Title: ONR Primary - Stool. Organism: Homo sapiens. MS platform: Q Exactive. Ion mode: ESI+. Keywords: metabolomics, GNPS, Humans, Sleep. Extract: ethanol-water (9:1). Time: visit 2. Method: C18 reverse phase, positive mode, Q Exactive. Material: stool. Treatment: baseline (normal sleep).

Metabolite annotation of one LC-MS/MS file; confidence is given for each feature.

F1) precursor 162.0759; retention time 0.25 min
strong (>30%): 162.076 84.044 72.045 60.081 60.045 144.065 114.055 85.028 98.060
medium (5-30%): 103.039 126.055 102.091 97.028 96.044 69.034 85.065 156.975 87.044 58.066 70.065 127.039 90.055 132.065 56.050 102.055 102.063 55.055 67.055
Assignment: Ion formula C6H12NO4+; adduct and structure open. Likely class: Organooxygen compounds. Estimated probability 1.00.
Peaks: 55.055 = C4H7+; 56.050 = C3H6N+; 58.066 = C3H8N+; 60.045 = C2H6NO+; 60.081 = C3H10N+; 67.055 = C5H7+ (CH5NO4 lost); 69.034 = C4H5O+ (C2H7NO3 lost); 70.065 = C4H8N+ (C2H4O4 lost); 72.045 = C3H6NO+ (C3H6O3 lost); 84.044 = C4H6NO+ (C2H6O3 lost); 85.028 = C4H5O2+ (C2H7NO2 lost); 85.065 = C5H9O+ (CH3NO3 lost); 87.044 = C4H7O2+ (C2H5NO2 lost); 90.055 = C3H8NO2+ (C3H4O2 lost); 96.044 = C5H6NO+ (CH6O3 lost); 97.028 = C5H5O2+ (CH7NO2 lost); 98.060 = C5H8NO+ (CH2O2 + H2O lost); 102.055 = C4H8NO2+ (C2H4O2 lost); 103.039 = C4H7O3+ (C2H5NO lost); 114.055 = C5H8NO2+ (CH4O2 lost); 126.055 = C6H8NO2+ (2 H2O lost); 127.039 = C6H7O3+ (H2O + NH3 lost); 132.065 = C5H10NO3+ (CH2O lost); 144.065 = C6H10NO3+ (H2O lost); 162.076 = C6H12NO4+ precursor

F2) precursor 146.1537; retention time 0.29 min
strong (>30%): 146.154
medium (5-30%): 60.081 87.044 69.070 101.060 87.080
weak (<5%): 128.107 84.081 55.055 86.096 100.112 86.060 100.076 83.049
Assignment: Ion formula C8H20NO+; adduct and structure open. Likely class: Organonitrogen compounds. Estimated probability 1.00.
Peaks: 55.055 = C4H7+ (C4H13NO lost); 60.081 = C3H10N+ (C5H10O lost); 69.070 = C5H9+ (C3H11NO lost); 84.081 = C5H10N+ (C3H10O lost); 86.096 = C5H12N+ (C3H8O lost); 87.080 = C5H11O+ (C3H9N lost); 100.112 = C6H14N+ (C2H6O lost); 146.154 = C8H20NO+ precursor
Candidates for C8H20NO [M]+, with the chance of each: 2-hydroxypentyl(trimethyl)azanium, CCCC(O)C[N+](C)(C)C: 0.28; (3-hydroxy-2-methylbutyl)-trimethylazanium, CC(O)C(C)C[N+](C)(C)C: 0.17; 5-hydroxypentyl(trimethyl)azanium, C[N+](C)(C)CCCCCO: 0.09; other: 0.46

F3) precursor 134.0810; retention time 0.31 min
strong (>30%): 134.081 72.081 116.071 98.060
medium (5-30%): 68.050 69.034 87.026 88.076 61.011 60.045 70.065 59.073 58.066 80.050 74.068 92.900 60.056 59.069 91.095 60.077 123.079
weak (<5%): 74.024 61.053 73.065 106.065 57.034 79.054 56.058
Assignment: Ion formula C5H12NO3+; adduct and structure open. Estimated probability 0.99.
Peaks: 57.034 = C3H5O+ (C2H7NO2 lost); 58.066 = C3H8N+ (C2H4O3 lost); 60.045 = C2H6NO+ (C3H6O2 lost); 68.050 = C4H6N+ (CH6O3 lost); 69.034 = C4H5O+ (CH7NO2 lost); 70.065 = C4H8N+ (CH2O2 + H2O lost); 72.081 = C4H10N+ (CH2O3 lost); 73.065 = C4H9O+ (CH3NO2 lost); 74.024 = C2H4NO2+ (C3H8O lost); 80.050 = C5H6N+ (3 H2O lost); 88.076 = C4H10NO+ (CH2O2 lost); 98.060 = C5H8NO+ (2 H2O lost); 116.071 = C5H10NO2+ (H2O lost); 134.081 = C5H12NO3+ precursor

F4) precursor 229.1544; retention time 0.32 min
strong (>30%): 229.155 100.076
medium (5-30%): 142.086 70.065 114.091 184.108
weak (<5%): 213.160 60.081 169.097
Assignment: Ion formula C11H21N2O3+; adduct and structure open. Estimated probability 0.97.
Peaks: 70.065 = C4H8N+; 100.076 = C5H10NO+; 114.091 = C6H12NO+; 142.086 = C7H12NO2+ (C4H9NO lost); 229.155 = C11H21N2O3+ precursor
Candidates, with the chance of each: Tmap, CC(C(=O)N1CCCC1C(=O)[O-])[N+](C)(C)C as [M]+: 0.23; C[N+](C)(C)CCC(=O)N1CCCC1C(=O)O as [M]+ (in silico): 0.03; other: 0.74

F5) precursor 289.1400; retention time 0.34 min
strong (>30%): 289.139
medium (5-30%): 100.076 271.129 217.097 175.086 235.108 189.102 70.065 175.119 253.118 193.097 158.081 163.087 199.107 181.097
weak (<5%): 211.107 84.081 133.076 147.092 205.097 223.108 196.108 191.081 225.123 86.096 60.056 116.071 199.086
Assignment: Likely formula C12H20N2O6 ([M+H]+, ion C12H21N2O6+). Estimated probability 0.97.
Peaks: 70.065 = C4H8N+; 84.081 = C5H10N+; 86.096 = C5H12N+; 100.076 = C5H10NO+; 116.071 = C5H10NO2+; 133.076 = C8H9N2+; 147.092 = C9H11N2+; 158.081 = C7H12NO3+; 163.087 = C9H11N2O+; 175.086 = C10H11N2O+; 181.097 = C9H13N2O2+; 189.102 = C11H13N2O+; 191.081 = C10H11N2O2+ (C2H10O4 lost); 193.097 = C10H13N2O2+ (C2H8O4 lost); 199.086 = C12H11N2O+ (H10O5 lost); 199.107 = C9H15N2O3+ (C3H6O3 lost); 205.097 = C11H13N2O2+ (CH8O4 lost); 211.107 = C10H15N2O3+ (C2H6O3 lost); 217.097 = C12H13N2O2+ (H8O4 lost); 223.108 = C11H15N2O3+ (CH6O3 lost); 225.123 = C11H17N2O3+ (CH2O2 + H2O lost); 235.108 = C12H15N2O3+ (3 H2O lost); 253.118 = C12H17N2O4+ (2 H2O lost); 271.129 = C12H19N2O5+ (H2O lost); 289.139 = C12H21N2O6+ precursor
Candidates for C12H20N2O6 [M+H]+, with the chance of each: 4-[6-(2,3,4-trihydroxybutyl)pyrazin-2-yl]butane-1,2,3-triol, OCC(O)C(O)Cc1cncc(CC(O)C(O)CO)n1: 0.09; 4-[5-(2,3,4-trihydroxybutyl)pyrazin-2-yl]butane-1,2,3-triol, OCC(O)C(O)Cc1cnc(CC(O)C(O)CO)cn1 (in silico): 0.08; 1-[5-(3,4-dihydroxybutyl)pyrazin-2-yl]butane-1,2,3,4-tetrol, OCC(O)CCc1cnc(C(O)C(O)C(O)CO)cn1: 0.04; other: 0.79

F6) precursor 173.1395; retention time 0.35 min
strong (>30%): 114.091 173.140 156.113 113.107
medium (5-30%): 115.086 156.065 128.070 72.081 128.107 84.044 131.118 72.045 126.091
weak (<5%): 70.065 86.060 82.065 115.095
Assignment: [M+H]+ of C7H16N4O. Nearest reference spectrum Acetylagmatine, CC(=O)NCCCCN=C(N)N; the fit is partial, so an isomer is as likely.
Peaks: 113.107 = C6H13N2+ (CH4N2O lost); 114.091 = C6H12NO+ (CH5N3 lost); 115.086 = C5H11N2O+ (C2H6N2 lost); 131.118 = C6H15N2O+ (CH2N2 lost); 156.113 = C7H14N3O+ (NH3 lost); 173.140 = C7H17N4O+ precursor

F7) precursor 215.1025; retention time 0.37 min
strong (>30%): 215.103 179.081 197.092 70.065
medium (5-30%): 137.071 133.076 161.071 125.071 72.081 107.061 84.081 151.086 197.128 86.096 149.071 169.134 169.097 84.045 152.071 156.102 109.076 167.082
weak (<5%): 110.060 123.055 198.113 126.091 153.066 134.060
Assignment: Likely formula C9H14N2O4 ([M+H]+, ion C9H15N2O4+). Estimated probability 0.97.
Peaks: 70.065 = C4H8N+; 72.081 = C4H10N+; 84.045 = C4H6NO+; 84.081 = C5H10N+; 86.096 = C5H12N+; 107.061 = C6H7N2+; 109.076 = C6H9N2+; 110.060 = C6H8NO+; 123.055 = C6H7N2O+ (C3H8O3 lost); 125.071 = C6H9N2O+ (C3H6O3 lost); 126.091 = C7H12NO+ (C2H3NO3 lost); 133.076 = C8H9N2+ (CH6O4 lost); 134.060 = C8H8NO+ (CH7NO3 lost); 137.071 = C7H9N2O+ (C2H6O3 lost); 149.071 = C8H9N2O+ (CH6O3 lost); 151.086 = C8H11N2O+ (CH2O2 + H2O lost); 152.071 = C8H10NO2+ (CH5NO2 lost); 153.066 = C7H9N2O2+ (C2H6O2 lost); 156.102 = C8H14NO2+ (CHNO2 lost); 161.071 = C9H9N2O+ (3 H2O lost); 167.082 = C8H11N2O2+ (CH4O2 lost); 169.097 = C8H13N2O2+ (CH2O2 lost); 179.081 = C9H11N2O2+ (2 H2O lost); 197.092 = C9H13N2O3+ (H2O lost); 215.103 = C9H15N2O4+ precursor

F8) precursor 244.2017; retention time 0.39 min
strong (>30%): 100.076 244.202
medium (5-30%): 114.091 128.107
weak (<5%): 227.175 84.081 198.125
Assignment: Likely formula C12H25N3O2 ([M+H]+, ion C12H26N3O2+). Estimated probability 0.98.
Peaks: 100.076 = C5H10NO+; 114.091 = C6H12NO+; 128.107 = C7H14NO+; 227.175 = C12H23N2O2+ (NH3 lost); 244.202 = C12H26N3O2+ precursor
Candidates for C12H25N3O2 [M+H]+, with the chance of each: CCC(=O)NCCCCNCCCNC(C)=O (in silico): 0.17; CCC(=O)NCCCNCCCCNC(C)=O (in silico): 0.04; other: 0.79

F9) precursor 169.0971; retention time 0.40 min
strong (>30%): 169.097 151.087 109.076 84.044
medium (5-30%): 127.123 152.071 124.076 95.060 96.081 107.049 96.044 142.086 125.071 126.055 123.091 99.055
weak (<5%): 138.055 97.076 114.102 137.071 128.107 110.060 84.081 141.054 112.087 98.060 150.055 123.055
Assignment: Ion formula C8H13N2O2+; adduct and structure open. Estimated probability 0.96.
Peaks: 84.044 = C4H6NO+ (C4H7NO lost); 84.081 = C5H10N+ (C3H3NO2 lost); 95.060 = C5H7N2+ (C3H6O2 lost); 96.044 = C5H6NO+ (C3H7NO lost); 96.081 = C6H10N+ (C2H3NO2 lost); 97.076 = C5H9N2+ (C3H4O2 lost); 99.055 = C4H7N2O+ (C4H6O lost); 107.049 = C7H7O+ (CH6N2O lost); 109.076 = C6H9N2+ (C2H4O2 lost); 110.060 = C6H8NO+ (C2H5NO lost); 123.091 = C7H11N2+ (CH2O2 lost); 124.076 = C7H10NO+ (CH3NO lost); 125.071 = C6H9N2O+ (C2H4O lost); 126.055 = C6H8NO2+ (C2H5N lost); 137.071 = C7H9N2O+ (CH4O lost); 138.055 = C7H8NO2+ (CH5N lost); 142.086 = C7H12NO2+ (HCN lost); 151.087 = C8H11N2O+ (H2O lost); 152.071 = C8H10NO2+ (NH3 lost); 169.097 = C8H13N2O2+ precursor

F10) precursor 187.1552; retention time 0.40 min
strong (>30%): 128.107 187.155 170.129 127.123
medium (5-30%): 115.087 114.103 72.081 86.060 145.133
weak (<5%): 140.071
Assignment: Likely formula C8H18N4O ([M+H]+, ion C8H19N4O+). Estimated probability 0.99.
Peaks: 72.081 = C4H10N+; 86.060 = C4H8NO+; 114.103 = C5H12N3+ (C3H7NO lost); 115.087 = C5H11N2O+ (C3H8N2 lost); 127.123 = C7H15N2+ (CH4N2O lost); 128.107 = C7H14NO+ (CH5N3 lost); 145.133 = C7H17N2O+ (CH2N2 lost); 170.129 = C8H16N3O+ (NH3 lost); 187.155 = C8H19N4O+ precursor
Candidates for C8H18N4O [M+H]+, with the chance of each: C3:0 Agmatine, CCC(=O)NCCCCNC(=N)N: 0.38; CC(=O)CNCCCCNC(=N)N: 0.12; CCC(=O)NC(=N)NCCCCN (in silico): 0.04; other: 0.46

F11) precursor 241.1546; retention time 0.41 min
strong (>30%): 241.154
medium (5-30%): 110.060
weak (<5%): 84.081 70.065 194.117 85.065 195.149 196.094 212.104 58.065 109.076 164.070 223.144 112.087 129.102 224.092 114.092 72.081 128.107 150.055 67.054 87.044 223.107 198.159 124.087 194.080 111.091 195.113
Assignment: Likely formula C12H20N2O3 ([M+H]+, ion C12H21N2O3+). Estimated probability 0.82.
Peaks: 58.065 = C3H8N+; 67.054 = C5H7+; 70.065 = C4H8N+; 72.081 = C4H10N+; 84.081 = C5H10N+; 85.065 = C5H9O+; 87.044 = C4H7O2+; 109.076 = C6H9N2+; 110.060 = C6H8NO+; 111.091 = C6H11N2+; 114.092 = C6H12NO+; 128.107 = C7H14NO+; 129.102 = C6H13N2O+; 164.070 = C9H10NO2+ (C3H11NO lost); 194.117 = C11H16NO2+ (CH5NO lost); 195.113 = C10H15N2O2+ (C2H6O lost); 195.149 = C11H19N2O+ (CH2O2 lost); 223.144 = C12H19N2O2+ (H2O lost); 241.154 = C12H21N2O3+ precursor

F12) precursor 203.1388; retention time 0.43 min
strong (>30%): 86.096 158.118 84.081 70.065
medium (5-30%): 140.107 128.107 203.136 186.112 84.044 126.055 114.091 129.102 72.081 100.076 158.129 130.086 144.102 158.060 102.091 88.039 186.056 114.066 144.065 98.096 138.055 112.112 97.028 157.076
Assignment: Ion formula C9H19N2O3+; adduct and structure open. Estimated probability 0.99.
Peaks: 70.065 = C4H8N+; 72.081 = C4H10N+; 84.044 = C4H6NO+; 84.081 = C5H10N+; 86.096 = C5H12N+; 88.039 = C3H6NO2+; 97.028 = C5H5O2+; 98.096 = C6H12N+; 100.076 = C5H10NO+; 102.091 = C5H12NO+; 112.112 = C7H14N+ (C2H5NO3 lost); 114.091 = C6H12NO+ (C3H7NO2 lost); 126.055 = C6H8NO2+ (C3H11NO lost); 128.107 = C7H14NO+ (C2H5NO2 lost); 129.102 = C6H13N2O+ (C3H6O2 lost); 130.086 = C6H12NO2+ (C3H7NO lost); 140.107 = C8H14NO+ (CH5NO2 lost); 144.065 = C6H10NO3+ (C3H9N lost); 144.102 = C7H14NO2+ (C2H5NO lost); 158.118 = C8H16NO2+ (CH3NO lost); 186.112 = C9H16NO3+ (NH3 lost)

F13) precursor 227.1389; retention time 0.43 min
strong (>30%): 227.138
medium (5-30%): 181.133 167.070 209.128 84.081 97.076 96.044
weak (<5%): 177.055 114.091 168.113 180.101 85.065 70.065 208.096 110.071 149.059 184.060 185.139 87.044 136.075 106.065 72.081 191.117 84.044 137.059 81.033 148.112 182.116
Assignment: Likely formula C11H18N2O3 ([M+H]+, ion C11H19N2O3+). Estimated probability 0.85.
Peaks: 70.065 = C4H8N+; 72.081 = C4H10N+; 81.033 = C5H5O+; 84.044 = C4H6NO+; 84.081 = C5H10N+; 85.065 = C5H9O+; 87.044 = C4H7O2+; 96.044 = C5H6NO+; 97.076 = C5H9N2+; 106.065 = C7H8N+; 114.091 = C6H12NO+; 136.075 = C8H10NO+ (C3H9NO2 lost); 137.059 = C8H9O2+ (C3H10N2O lost); 148.112 = C10H14N+ (CH5NO3 lost); 149.059 = C9H9O2+ (C2H10N2O lost); 167.070 = C9H11O3+ (C2H8N2 lost); 180.101 = C10H14NO2+ (CH5NO lost); 181.133 = C10H17N2O+ (CH2O2 lost); 209.128 = C11H17N2O2+ (H2O lost); 227.138 = C11H19N2O3+ precursor

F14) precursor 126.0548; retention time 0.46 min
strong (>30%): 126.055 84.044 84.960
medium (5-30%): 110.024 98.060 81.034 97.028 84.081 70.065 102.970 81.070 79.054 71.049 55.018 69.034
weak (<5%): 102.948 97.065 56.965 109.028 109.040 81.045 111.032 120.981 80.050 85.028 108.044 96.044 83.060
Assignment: Ion formula C6H8NO2+; adduct and structure open. Estimated probability 1.00.
Peaks: 55.018 = C3H3O+ (C3H5NO lost); 69.034 = C4H5O+ (C2H3NO lost); 70.065 = C4H8N+ (C2O2 lost); 71.049 = C4H7O+ (C2HNO lost); 80.050 = C5H6N+ (CH2O2 lost); 81.034 = C5H5O+ (CH3NO lost); 84.044 = C4H6NO+ (C2H2O lost); 85.028 = C4H5O2+ (C2H3N lost); 96.044 = C5H6NO+ (CH2O lost); 97.028 = C5H5O2+ (CH3N lost); 98.060 = C5H8NO+ (CO lost); 108.044 = C6H6NO+ (H2O lost); 109.028 = C6H5O2+ (NH3 lost); 110.024 = C5H4NO2+ (CH4 lost); 126.055 = C6H8NO2+ precursor

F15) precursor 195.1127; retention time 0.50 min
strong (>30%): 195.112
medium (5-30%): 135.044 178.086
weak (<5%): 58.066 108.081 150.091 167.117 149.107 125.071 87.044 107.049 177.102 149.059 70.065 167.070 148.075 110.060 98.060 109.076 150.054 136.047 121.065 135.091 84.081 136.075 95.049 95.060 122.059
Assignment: Ion formula C10H15N2O2+; adduct and structure open. Estimated probability 0.96.
Peaks: 58.066 = C3H8N+; 70.065 = C4H8N+; 84.081 = C5H10N+; 87.044 = C4H7O2+; 95.049 = C6H7O+; 95.060 = C5H7N2+; 98.060 = C5H8NO+ (C5H7NO lost); 107.049 = C7H7O+ (C3H8N2O lost); 108.081 = C7H10N+ (C3H5NO2 lost); 109.076 = C6H9N2+ (C4H6O2 lost); 110.060 = C6H8NO+ (C4H7NO lost); 121.065 = C8H9O+ (C2H6N2O lost); 122.059 = C7H8NO+ (C3H7NO lost); 125.071 = C6H9N2O+ (C4H6O lost); 135.044 = C8H7O2+ (C2H8N2 lost); 135.091 = C8H11N2+ (C2H4O2 lost); 136.075 = C8H10NO+ (C2H5NO lost); 148.075 = C9H10NO+ (CH5NO lost); 149.059 = C9H9O2+ (CH6N2 lost); 149.107 = C9H13N2+ (CH2O2 lost); 150.054 = C8H8NO2+ (C2H7N lost); 150.091 = C9H12NO+ (CH3NO lost); 167.117 = C9H15N2O+ (CO lost); 177.102 = C10H13N2O+ (H2O lost); 178.086 = C10H12NO2+ (NH3 lost); 195.112 = C10H15N2O2+ precursor

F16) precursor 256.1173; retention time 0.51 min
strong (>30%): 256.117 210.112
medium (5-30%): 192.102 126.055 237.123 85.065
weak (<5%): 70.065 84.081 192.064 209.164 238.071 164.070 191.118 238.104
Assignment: Likely formula C12H17NO5 ([M+H]+, ion C12H18NO5+). Estimated probability 0.89.
Peaks: 70.065 = C4H8N+; 84.081 = C5H10N+; 85.065 = C5H9O+; 126.055 = C6H8NO2+; 164.070 = C9H10NO2+ (C3H8O3 lost); 192.102 = C11H14NO2+ (CH2O2 + H2O lost); 210.112 = C11H16NO3+ (CH2O2 lost); 256.117 = C12H18NO5+ precursor

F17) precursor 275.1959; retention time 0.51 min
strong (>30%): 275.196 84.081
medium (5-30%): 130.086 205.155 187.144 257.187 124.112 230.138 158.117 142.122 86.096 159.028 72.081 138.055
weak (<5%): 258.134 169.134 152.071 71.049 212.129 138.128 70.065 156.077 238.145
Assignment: Likely formula C13H26N2O4 ([M+H]+, ion C13H27N2O4+). Estimated probability 0.94.
Peaks: 70.065 = C4H8N+; 71.049 = C4H7O+; 72.081 = C4H10N+; 84.081 = C5H10N+; 86.096 = C5H12N+; 124.112 = C8H14N+; 130.086 = C6H12NO2+; 138.055 = C7H8NO2+; 138.128 = C9H16N+; 142.122 = C8H16NO+; 158.117 = C8H16NO2+; 169.134 = C9H17N2O+; 187.144 = C9H19N2O2+ (C4H8O2 lost); 205.155 = C9H21N2O3+ (C4H6O lost); 212.129 = C11H18NO3+ (C2H9NO lost); 230.138 = C11H20NO4+ (C2H7N lost); 257.187 = C13H25N2O3+ (H2O lost); 275.196 = C13H27N2O4+ precursor
Candidates for C13H26N2O4 [M+H]+, with the chance of each: CCCC(=O)NC(CCCCNCC(C)O)C(=O)O (in silico): 0.13; other: 0.87

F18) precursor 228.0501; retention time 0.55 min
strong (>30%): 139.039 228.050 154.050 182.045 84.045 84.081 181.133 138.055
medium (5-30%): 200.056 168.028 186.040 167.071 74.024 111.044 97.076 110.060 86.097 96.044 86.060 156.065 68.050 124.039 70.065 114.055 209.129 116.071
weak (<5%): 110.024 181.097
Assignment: Ion formula C9H10NO6+; adduct and structure open. Estimated probability 0.99.
Peaks: 68.050 = C4H6N+; 74.024 = C2H4NO2+; 84.045 = C4H6NO+; 96.044 = C5H6NO+; 110.024 = C5H4NO2+; 110.060 = C6H8NO+; 111.044 = C6H7O2+; 114.055 = C5H8NO2+; 124.039 = C6H6NO2+; 138.055 = C7H8NO2+ (C2H2O4 lost); 139.039 = C7H7O3+ (C2H3NO3 lost); 154.050 = C7H8NO3+ (C2H2O3 lost); 156.065 = C7H10NO3+ (C2O3 lost); 168.028 = C7H6NO4+ (C2H4O2 lost); 182.045 = C8H8NO4+ (CH2O2 lost); 186.040 = C7H8NO5+ (C2H2O lost); 200.056 = C8H10NO5+ (CO lost); 228.050 = C9H10NO6+ precursor

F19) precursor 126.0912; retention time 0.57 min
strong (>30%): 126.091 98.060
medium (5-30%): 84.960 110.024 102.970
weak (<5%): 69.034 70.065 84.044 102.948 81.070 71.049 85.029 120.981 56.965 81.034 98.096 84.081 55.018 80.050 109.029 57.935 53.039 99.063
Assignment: Ion formula C7H12NO+; adduct and structure open. Estimated probability 0.95.
Peaks: 69.034 = C4H5O+ (C3H7N lost); 70.065 = C4H8N+ (C3H4O lost); 71.049 = C4H7O+ (C3H5N lost); 81.034 = C5H5O+ (C2H7N lost); 81.070 = C6H9+ (CH3NO lost); 84.044 = C4H6NO+ (C3H6 lost); 84.081 = C5H10N+ (C2H2O lost); 98.060 = C5H8NO+ (C2H4 lost); 98.096 = C6H12N+ (CO lost); 126.091 = C7H12NO+ precursor

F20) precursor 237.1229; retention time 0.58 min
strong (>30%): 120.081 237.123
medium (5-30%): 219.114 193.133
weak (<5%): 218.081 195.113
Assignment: Likely formula C12H16N2O3 ([M+H]+, ion C12H17N2O3+). Likely class: Carboxylic acids and derivatives. Estimated probability 0.93.
Peaks: 120.081 = C8H10N+; 193.133 = C11H17N2O+ (CO2 lost); 219.114 = C12H15N2O2+ (H2O lost); 237.123 = C12H17N2O3+ precursor
Candidates for C12H16N2O3 [M+H]+, with the chance of each: 2-(ethylcarbamoylamino)-3-phenylpropanoic acid, CCNC(=O)NC(Cc1ccccc1)C(=O)O: 0.14; Ala-phe, CC(N)C(=O)NC(Cc1ccccc1)C(=O)O: 0.11; beta-Ala-Phe, NCCC(=O)NC(Cc1ccccc1)C(=O)O: 0.05; other: 0.70

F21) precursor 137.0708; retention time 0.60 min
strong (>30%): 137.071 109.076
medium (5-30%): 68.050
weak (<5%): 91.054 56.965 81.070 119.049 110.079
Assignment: Ion formula C7H9N2O+; adduct and structure open. Estimated probability 0.93.
Peaks: 68.050 = C4H6N+ (C3H3NO lost); 81.070 = C6H9+ (CN2O lost); 109.076 = C6H9N2+ (CO lost); 137.071 = C7H9N2O+ precursor

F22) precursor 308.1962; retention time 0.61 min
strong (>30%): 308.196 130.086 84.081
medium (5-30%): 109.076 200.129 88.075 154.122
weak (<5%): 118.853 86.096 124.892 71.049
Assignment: Ion formula probably C16H26N3O3+. Likely class: Carboxylic acids and derivatives. Estimated probability 0.82.
Peaks: 71.049 = C4H7O+; 84.081 = C5H10N+; 86.096 = C5H12N+; 88.075 = C4H10NO+; 109.076 = C6H9N2+; 130.086 = C6H12NO2+; 154.122 = C9H16NO+; 200.129 = C10H18NO3+; 308.196 = C16H26N3O3+ precursor
